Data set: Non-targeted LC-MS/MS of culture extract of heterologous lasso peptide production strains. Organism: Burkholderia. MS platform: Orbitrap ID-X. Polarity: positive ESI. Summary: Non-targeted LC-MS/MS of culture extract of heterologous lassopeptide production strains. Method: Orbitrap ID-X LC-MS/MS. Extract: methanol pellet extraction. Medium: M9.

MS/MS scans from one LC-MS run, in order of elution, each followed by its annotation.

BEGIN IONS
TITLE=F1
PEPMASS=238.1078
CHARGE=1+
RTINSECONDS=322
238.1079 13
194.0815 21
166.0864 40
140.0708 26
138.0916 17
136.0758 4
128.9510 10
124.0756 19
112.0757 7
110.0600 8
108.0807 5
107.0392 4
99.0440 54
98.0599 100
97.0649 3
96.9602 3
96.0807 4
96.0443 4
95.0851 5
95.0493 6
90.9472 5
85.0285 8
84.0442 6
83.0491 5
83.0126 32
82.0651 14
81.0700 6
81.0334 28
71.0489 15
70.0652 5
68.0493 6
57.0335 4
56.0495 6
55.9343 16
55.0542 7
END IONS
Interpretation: The ion is C12H16NO4+.
Peaks:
- m/z 238.1079 precursor
- m/z 194.0815 C10H12NO3+ (C2H4O lost)
- m/z 166.0864 C9H12NO2+ (C3H4O2 lost)
- m/z 140.0708 C7H10NO2+ (C5H6O2 lost)
- m/z 138.0916 C8H12NO+ (C4H4O3 lost)
- m/z 124.0756 C7H10NO+ (C5H6O3 lost)
- m/z 112.0757 C6H10NO+ (C6H6O3 lost)
- m/z 110.0600 C6H8NO+ (C6H8O3 lost)
- m/z 108.0807 C7H10N+ (C5H6O4 lost)
- m/z 99.0440 C5H7O2+ (C7H9NO2 lost)
- m/z 98.0599 C5H8NO+ (C7H8O3 lost)
- m/z 96.0807 C6H10N+ (C6H6O4 lost)
- m/z 95.0851 C7H11+ (C5H5NO4 lost)
- m/z 95.0493 C6H7O+ (C6H9NO3 lost)
- m/z 85.0285 C4H5O2+ (C8H11NO2 lost)
- m/z 84.0442 C4H6NO+ (C8H10O3 lost)
- m/z 83.0491 C5H7O+ (C7H9NO3 lost)
- m/z 83.0126 C4H3O2+ (C8H13NO2 lost)
- m/z 82.0651 C5H8N+ (C7H8O4 lost)
- m/z 81.0700 C6H9+ (C6H7NO4 lost)
- m/z 81.0334 C5H5O+ (C7H11NO3 lost)
- m/z 71.0489 C4H7O+ (C8H9NO3 lost)
- m/z 70.0652 C4H8N+ (C8H8O4 lost)
- m/z 68.0493 C4H6N+ (C8H10O4 lost)
- m/z 56.0495 C3H6N+ (C9H10O4 lost)
- m/z 55.0542 C4H7+ (C8H9NO4 lost)

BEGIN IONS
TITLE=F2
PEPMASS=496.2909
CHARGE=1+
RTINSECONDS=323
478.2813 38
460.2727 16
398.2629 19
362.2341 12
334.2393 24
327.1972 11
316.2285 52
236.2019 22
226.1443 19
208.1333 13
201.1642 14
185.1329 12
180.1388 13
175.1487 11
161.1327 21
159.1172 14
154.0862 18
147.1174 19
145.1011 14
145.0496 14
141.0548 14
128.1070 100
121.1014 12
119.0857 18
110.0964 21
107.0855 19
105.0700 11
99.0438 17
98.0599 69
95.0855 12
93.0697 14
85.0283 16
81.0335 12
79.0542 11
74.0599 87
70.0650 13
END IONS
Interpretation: The ion is C26H42NO8+.
Peaks:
- m/z 478.2813 C26H40NO7+ (H2O lost)
- m/z 226.1443 C12H20NO3+
- m/z 208.1333 C12H18NO2+
- m/z 201.1642 C15H21+
- m/z 185.1329 C14H17+
- m/z 180.1388 C11H18NO+
- m/z 175.1487 C13H19+
- m/z 161.1327 C12H17+
- m/z 159.1172 C12H15+
- m/z 154.0862 C8H12NO2+
- m/z 147.1174 C11H15+
- m/z 145.1011 C11H13+
- m/z 145.0496 C6H9O4+
- m/z 141.0548 C7H9O3+
- m/z 128.1070 C7H14NO+
- m/z 121.1014 C9H13+
- m/z 119.0857 C9H11+
- m/z 110.0964 C7H12N+
- m/z 107.0855 C8H11+
- m/z 105.0700 C8H9+
- m/z 99.0438 C5H7O2+
- m/z 98.0599 C5H8NO+
- m/z 95.0855 C7H11+
- m/z 93.0697 C7H9+
- m/z 85.0283 C4H5O2+
- m/z 81.0335 C5H5O+
- m/z 79.0542 C6H7+
- m/z 74.0599 C3H8NO+
- m/z 70.0650 C4H8N+

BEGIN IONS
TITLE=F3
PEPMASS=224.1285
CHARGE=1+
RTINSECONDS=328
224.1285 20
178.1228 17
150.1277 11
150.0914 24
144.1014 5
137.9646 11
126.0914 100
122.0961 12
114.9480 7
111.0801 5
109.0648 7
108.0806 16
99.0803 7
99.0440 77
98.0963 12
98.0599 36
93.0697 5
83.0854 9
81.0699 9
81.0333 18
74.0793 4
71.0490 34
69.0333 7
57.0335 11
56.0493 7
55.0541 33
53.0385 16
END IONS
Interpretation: The ion is C12H18NO3+.
Peaks:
- m/z 224.1285 precursor
- m/z 178.1228 C11H16NO+ (CH2O2 lost)
- m/z 150.1277 C10H16N+ (C2H2O3 lost)
- m/z 150.0914 C9H12NO+ (C3H6O2 lost)
- m/z 144.1014 C7H14NO2+ (C5H4O lost)
- m/z 126.0914 C7H12NO+ (C5H6O2 lost)
- m/z 122.0961 C8H12N+ (C4H6O3 lost)
- m/z 111.0801 C7H11O+ (C5H7NO2 lost)
- m/z 109.0648 C7H9O+ (C5H9NO2 lost)
- m/z 108.0806 C7H10N+ (C5H8O3 lost)
- m/z 99.0803 C6H11O+ (C6H7NO2 lost)
- m/z 99.0440 C5H7O2+ (C7H11NO lost)
- m/z 98.0963 C6H12N+ (C6H6O3 lost)
- m/z 98.0599 C5H8NO+ (C7H10O2 lost)
- m/z 93.0697 C7H9+ (C5H9NO3 lost)
- m/z 83.0854 C6H11+ (C6H7NO3 lost)
- m/z 81.0699 C6H9+ (C6H9NO3 lost)
- m/z 81.0333 C5H5O+ (C7H13NO2 lost)
- m/z 71.0490 C4H7O+ (C8H11NO2 lost)
- m/z 69.0333 C4H5O+ (C8H13NO2 lost)
- m/z 57.0335 C3H5O+ (C9H13NO2 lost)
- m/z 56.0493 C3H6N+ (C9H12O3 lost)
- m/z 55.0541 C4H7+ (C8H11NO3 lost)
- m/z 53.0385 C4H5+ (C8H13NO3 lost)

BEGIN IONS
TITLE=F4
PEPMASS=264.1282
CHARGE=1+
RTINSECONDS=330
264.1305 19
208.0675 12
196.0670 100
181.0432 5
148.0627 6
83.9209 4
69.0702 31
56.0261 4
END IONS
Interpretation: No confident match or formula.

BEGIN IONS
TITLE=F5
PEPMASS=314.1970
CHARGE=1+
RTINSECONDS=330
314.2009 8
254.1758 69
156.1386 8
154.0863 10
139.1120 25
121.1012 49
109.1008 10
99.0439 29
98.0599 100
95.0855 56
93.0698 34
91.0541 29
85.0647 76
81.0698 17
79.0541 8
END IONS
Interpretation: The ion is C16H28NO5+.
Peaks:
- m/z 254.1758 C14H24NO3+ (C2H4O2 lost)
- m/z 156.1386 C9H18NO+ (C7H10O4 lost)
- m/z 154.0863 C8H12NO2+ (C8H16O3 lost)
- m/z 139.1120 C9H15O+ (C7H13NO4 lost)
- m/z 121.1012 C9H13+ (C7H15NO5 lost)
- m/z 109.1008 C8H13+
- m/z 99.0439 C5H7O2+
- m/z 98.0599 C5H8NO+
- m/z 95.0855 C7H11+
- m/z 93.0698 C7H9+
- m/z 91.0541 C7H7+
- m/z 85.0647 C5H9O+
- m/z 81.0698 C6H9+
- m/z 79.0541 C6H7+
